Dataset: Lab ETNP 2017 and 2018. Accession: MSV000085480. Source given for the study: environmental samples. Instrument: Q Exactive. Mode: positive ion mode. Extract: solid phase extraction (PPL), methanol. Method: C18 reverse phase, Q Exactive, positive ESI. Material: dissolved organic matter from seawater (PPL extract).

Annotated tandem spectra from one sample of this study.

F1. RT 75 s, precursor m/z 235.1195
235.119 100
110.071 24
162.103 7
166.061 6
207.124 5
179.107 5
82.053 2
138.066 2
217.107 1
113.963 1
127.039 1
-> Ion formula C11H15N4O2+; adduct and structure open. Estimated probability 1.00.
Peaks: m/z 110.071 C5H8N3+ loss of C6H7NO2; m/z 138.066 C6H8N3O+ loss of C5H7NO; m/z 162.103 C9H12N3+ loss of C2H3NO2; m/z 166.061 C7H8N3O2+ loss of C4H7N; m/z 207.124 C10H15N4O+ loss of CO; m/z 235.119 C11H15N4O2+ precursor

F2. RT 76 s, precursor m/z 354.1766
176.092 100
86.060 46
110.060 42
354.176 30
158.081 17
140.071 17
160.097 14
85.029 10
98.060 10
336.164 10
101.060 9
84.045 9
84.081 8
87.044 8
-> Ion formula C14H28NO9+; adduct and structure open. Estimated probability 0.97.
Peaks: m/z 84.045 C4H6NO+; m/z 84.081 C5H10N+; m/z 85.029 C4H5O2+; m/z 86.060 C4H8NO+; m/z 87.044 C4H7O2+; m/z 98.060 C5H8NO+; m/z 101.060 C5H9O2+; m/z 110.060 C6H8NO+; m/z 140.071 C7H10NO2+; m/z 158.081 C7H12NO3+ loss of C7H16O6; m/z 160.097 C7H14NO3+ loss of C7H14O6; m/z 176.092 C7H14NO4+ loss of C7H14O5; m/z 354.176 C14H28NO9+ precursor

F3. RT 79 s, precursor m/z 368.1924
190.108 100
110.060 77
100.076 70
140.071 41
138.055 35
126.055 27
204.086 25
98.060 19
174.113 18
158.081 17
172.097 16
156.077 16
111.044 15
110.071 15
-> Level 4: C15H30NO9+.
Peaks: m/z 98.060 C5H8NO+; m/z 100.076 C5H10NO+; m/z 110.060 C6H8NO+; m/z 111.044 C6H7O2+; m/z 126.055 C6H8NO2+; m/z 138.055 C7H8NO2+; m/z 140.071 C7H10NO2+; m/z 158.081 C7H12NO3+; m/z 172.097 C8H14NO3+ loss of C7H16O6; m/z 174.113 C8H16NO3+ loss of C7H14O6; m/z 190.108 C8H16NO4+ loss of C7H14O5; m/z 204.086 C8H14NO5+ loss of C7H16O4

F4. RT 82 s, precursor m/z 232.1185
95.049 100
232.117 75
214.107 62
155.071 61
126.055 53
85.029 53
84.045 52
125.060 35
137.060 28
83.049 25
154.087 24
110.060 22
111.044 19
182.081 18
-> Unknown.

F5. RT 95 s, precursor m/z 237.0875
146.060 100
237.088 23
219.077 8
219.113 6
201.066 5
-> Ion formula C11H13N2O4+; adduct and structure open. Estimated probability 0.99.
Chance of each structure for C11H12N2O4 [M+H]+: 3-(3-hydroxy-2-oxo-2,3-dihydro-1H-indol-3-yl)-alanine, NC(CC1(O)C(=O)Nc2ccccc21)C(=O)O: 34%; O=C(O)C(Cc1c[nH]c2ccc(O)cc12)NO: 6%; Formylkynurenine, NC(CC(=O)c1ccccc1NC=O)C(=O)O: 4%; other: 56%
Peaks: m/z 146.060 C9H8NO+ loss of C2H5NO3; m/z 201.066 C11H9N2O2+ loss of 2 H2O; m/z 219.077 C11H11N2O3+ loss of H2O; m/z 237.088 C11H13N2O4+ precursor

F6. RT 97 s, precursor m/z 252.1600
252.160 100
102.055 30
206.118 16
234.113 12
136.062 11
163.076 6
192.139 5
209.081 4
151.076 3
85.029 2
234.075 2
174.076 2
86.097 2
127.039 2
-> Ion formula C14H22NO3+; adduct and structure open. Estimated probability 0.99.
Chance of each structure for C14H21NO3 [M+H]+: COc1cc(CCNC(C)CC(C)=O)ccc1O: 10%; other: 90%
Peaks: m/z 85.029 C4H5O2+ loss of C10H17NO; m/z 86.097 C5H12N+ loss of C9H10O3; m/z 102.055 C4H8NO2+ loss of C10H14O; m/z 127.039 C6H7O3+ loss of C8H15N; m/z 151.076 C9H11O2+ loss of C5H11NO; m/z 163.076 C10H11O2+ loss of C4H11NO; m/z 192.139 C12H18NO+ loss of C2H4O2; m/z 206.118 C12H16NO2+ loss of C2H6O; m/z 252.160 C14H22NO3+ precursor

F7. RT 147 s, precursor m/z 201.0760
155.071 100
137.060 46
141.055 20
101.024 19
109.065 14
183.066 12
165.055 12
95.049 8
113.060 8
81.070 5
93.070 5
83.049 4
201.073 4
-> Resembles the [M+H]+ spectrum of 3-phenyllactic acid (O=C(O)C(O)Cc1ccccc1, m/z 167.0703); the precursor differs by +H2O2. (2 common, 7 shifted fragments) Likely C9H12O5, observed as [M+H]+. Most simply two hydroxyls across a double bond, position undetermined. The link is tentative.
Peaks: m/z 93.070 C7H9+ loss of C2H4O5; m/z 113.060 C6H9O2+ loss of C3H4O3; m/z 137.060 C8H9O2+ loss of CH2O2 + H2O; m/z 141.055 C7H9O3+ loss of C2H4O2; m/z 155.071 C8H11O3+ loss of CH2O2; m/z 165.055 C9H9O3+ loss of 2 H2O; m/z 183.066 C9H11O4+ loss of H2O

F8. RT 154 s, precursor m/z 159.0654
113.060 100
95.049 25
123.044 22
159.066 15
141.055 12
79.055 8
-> Ion formula C7H11O4+; adduct and structure open. Estimated probability 1.00.
Peaks: m/z 79.055 C6H7+ loss of CH4O4; m/z 95.049 C6H7O+ loss of CH2O2 + H2O; m/z 113.060 C6H9O2+ loss of CH2O2; m/z 123.044 C7H7O2+ loss of 2 H2O; m/z 141.055 C7H9O3+ loss of H2O; m/z 159.066 C7H11O4+ precursor

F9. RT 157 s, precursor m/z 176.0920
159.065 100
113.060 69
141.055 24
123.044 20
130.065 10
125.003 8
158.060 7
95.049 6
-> Ion C7H14NO4+, likely [M+NH4]+ of C7H10O4; structure open. Estimated probability 0.92.
Peaks: m/z 95.049 C6H7O+ loss of CH7NO3; m/z 113.060 C6H9O2+ loss of CH5NO2; m/z 123.044 C7H7O2+ loss of 2 H2O + NH3; m/z 141.055 C7H9O3+ loss of H2O + NH3; m/z 159.065 C7H11O4+ loss of NH3

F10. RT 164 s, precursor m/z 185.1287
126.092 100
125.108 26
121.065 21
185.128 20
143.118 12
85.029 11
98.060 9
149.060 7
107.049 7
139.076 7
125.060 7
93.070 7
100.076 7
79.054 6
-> Ion formula C9H17N2O2+; adduct and structure open. Estimated probability 0.99.
Peaks: m/z 79.054 C6H7+ loss of C3H10N2O2; m/z 85.029 C4H5O2+ loss of C5H12N2; m/z 93.070 C7H9+ loss of C2H8N2O2; m/z 98.060 C5H8NO+ loss of C4H9NO; m/z 100.076 C5H10NO+ loss of C4H7NO; m/z 107.049 C7H7O+ loss of C2H10N2O; m/z 121.065 C8H9O+ loss of CH8N2O; m/z 125.060 C7H9O2+ loss of C2H8N2; m/z 125.108 C7H13N2+ loss of C2H4O2; m/z 126.092 C7H12NO+ loss of C2H5NO; m/z 139.076 C8H11O2+ loss of CH6N2; m/z 143.118 C7H15N2O+ loss of C2H2O; m/z 185.128 C9H17N2O2+ precursor

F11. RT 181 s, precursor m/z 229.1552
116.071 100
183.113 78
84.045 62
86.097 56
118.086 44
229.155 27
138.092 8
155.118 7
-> Ion C11H21N2O3+, likely [M+H]+ of C11H20N2O3; structure open. Class: Carboxylic acids and derivatives. Estimated probability 0.85.
Peaks: m/z 84.045 C4H6NO+ loss of C7H15NO2; m/z 86.097 C5H12N+ loss of C6H9NO3; m/z 116.071 C5H10NO2+ loss of C6H11NO; m/z 118.086 C5H12NO2+ loss of C6H9NO; m/z 138.092 C8H12NO+ loss of C3H9NO2; m/z 155.118 C8H15N2O+ loss of C3H6O2; m/z 183.113 C9H15N2O2+ loss of C2H6O; m/z 229.155 C11H21N2O3+ precursor

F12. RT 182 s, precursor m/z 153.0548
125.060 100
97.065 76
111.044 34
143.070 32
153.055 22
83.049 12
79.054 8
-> Level 3: related to the [M+H]+ ion of 4-Methylcatechol, Cc1ccc(O)c(O)c1, with +CO (+27.9949 Da). 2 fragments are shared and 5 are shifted. Formula C8H8O3, [M+H]+. The link is tentative.
Peaks: m/z 79.054 C6H7+ loss of C2H2O3; m/z 83.049 C5H7O+ loss of C3H2O2; m/z 97.065 C6H9O+ loss of C2O2; m/z 111.044 C6H7O2+ loss of C2H2O; m/z 125.060 C7H9O2+ loss of CO; m/z 153.055 C8H9O3+ precursor
